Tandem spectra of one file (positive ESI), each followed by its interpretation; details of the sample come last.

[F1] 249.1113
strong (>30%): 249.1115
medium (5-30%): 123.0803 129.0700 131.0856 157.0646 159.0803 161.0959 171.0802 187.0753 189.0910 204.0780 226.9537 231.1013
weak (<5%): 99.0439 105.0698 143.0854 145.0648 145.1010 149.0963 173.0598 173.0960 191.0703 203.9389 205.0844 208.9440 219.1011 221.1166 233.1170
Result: Composition C14H17O4+; not identified further. (p = 1.00). Observed at 2.3 min.
Peak assignments: 99.0439 C5H7O2+ | 105.0698 C8H9+ | 129.0700 C10H9+ | 131.0856 C10H11+ | 143.0854 C11H11+ | 145.0648 C10H9O+ | 145.1010 C11H13+ | 149.0963 C10H13O+ | 157.0646 C11H9O+ (C3H8O3 lost) | 159.0803 C11H11O+ (C3H6O3 lost) | 161.0959 C11H13O+ (C3H4O3 lost) | 171.0802 C12H11O+ (C2H6O3 lost) | 173.0598 C11H9O2+ (C3H8O2 lost) | 173.0960 C12H13O+ (C2H4O3 lost) | 187.0753 C12H11O2+ (C2H6O2 lost) | 189.0910 C12H13O2+ (C2H4O2 lost) | 191.0703 C11H11O3+ (C3H6O lost) | 205.0844 C12H13O3+ (C2H4O lost) | 219.1011 C13H15O3+ (CH2O lost) | 221.1166 C13H17O3+ (CO lost) | 231.1013 C14H15O3+ (H2O lost) | 249.1115 precursor

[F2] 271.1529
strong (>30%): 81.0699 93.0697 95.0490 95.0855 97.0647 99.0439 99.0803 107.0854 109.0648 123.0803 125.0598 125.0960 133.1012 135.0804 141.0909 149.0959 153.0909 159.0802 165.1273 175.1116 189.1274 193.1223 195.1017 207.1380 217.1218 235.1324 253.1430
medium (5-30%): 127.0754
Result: Composition C14H23O5+; not identified further. Another ion of the same compound would help confirm this. (p = 0.95). Observed at 2.3 min.
Peak assignments: 81.0699 C6H9+ | 93.0697 C7H9+ | 95.0490 C6H7O+ | 95.0855 C7H11+ | 97.0647 C6H9O+ | 99.0439 C5H7O2+ | 99.0803 C6H11O+ | 107.0854 C8H11+ | 109.0648 C7H9O+ | 125.0598 C7H9O2+ | 127.0754 C7H11O2+ | 133.1012 C10H13+ | 141.0909 C8H13O2+ | 149.0959 C10H13O+ | 153.0909 C9H13O2+ | 159.0802 C11H11O+ | 165.1273 C11H17O+ | 175.1116 C12H15O+ (C2H8O4 lost) | 189.1274 C13H17O+ (CH6O4 lost) | 193.1223 C12H17O2+ (C2H6O3 lost) | 195.1017 C11H15O3+ (C3H8O2 lost) | 207.1380 C13H19O2+ (CH2O2 + H2O lost) | 217.1218 C14H17O2+ (3 H2O lost) | 235.1324 C14H19O3+ (2 H2O lost) | 253.1430 C14H21O4+ (H2O lost)

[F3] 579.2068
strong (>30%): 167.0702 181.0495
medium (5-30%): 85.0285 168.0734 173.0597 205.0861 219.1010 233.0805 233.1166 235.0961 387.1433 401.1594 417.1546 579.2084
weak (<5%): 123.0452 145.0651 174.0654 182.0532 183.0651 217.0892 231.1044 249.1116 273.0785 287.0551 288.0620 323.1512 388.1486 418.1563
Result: Composition C28H35O13+; not identified further. Likely class: Lignan glycosides. (p = 1.00). Observed at 2.2 min.
Peak assignments: 85.0285 C4H5O2+ | 167.0702 C9H11O3+ | 173.0597 C11H9O2+ | 181.0495 C9H9O4+ | 205.0861 C12H13O3+ | 219.1010 C13H15O3+ | 233.0805 C13H13O4+ | 233.1166 C14H17O3+ | 235.0961 C13H15O4+ | 249.1116 C14H17O4+ | 387.1433 C21H23O7+ | 401.1594 C22H25O7+ | 417.1546 C22H25O8+ | 579.2084 precursor
Ranked candidates for C28H36O14 [M+H-H2O]+: COc1cc(C2OCC3(OC4OC(CO)C(O)C(O)C4O)C(c4cc(OC)c(O)c(OC)c4)OCC23)cc(OC)c1O 15% | none of these 85%

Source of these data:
Species: Homo sapiens
Mass spectrometer: Q Exactive
Preparation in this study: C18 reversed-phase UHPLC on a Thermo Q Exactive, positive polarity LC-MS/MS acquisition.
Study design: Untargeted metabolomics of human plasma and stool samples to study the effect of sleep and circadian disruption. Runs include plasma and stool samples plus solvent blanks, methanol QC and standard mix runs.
Method: C18 RP-UHPLC, positive mode, Q Exactive
Material: feces
Data set: ONR HumanStudy
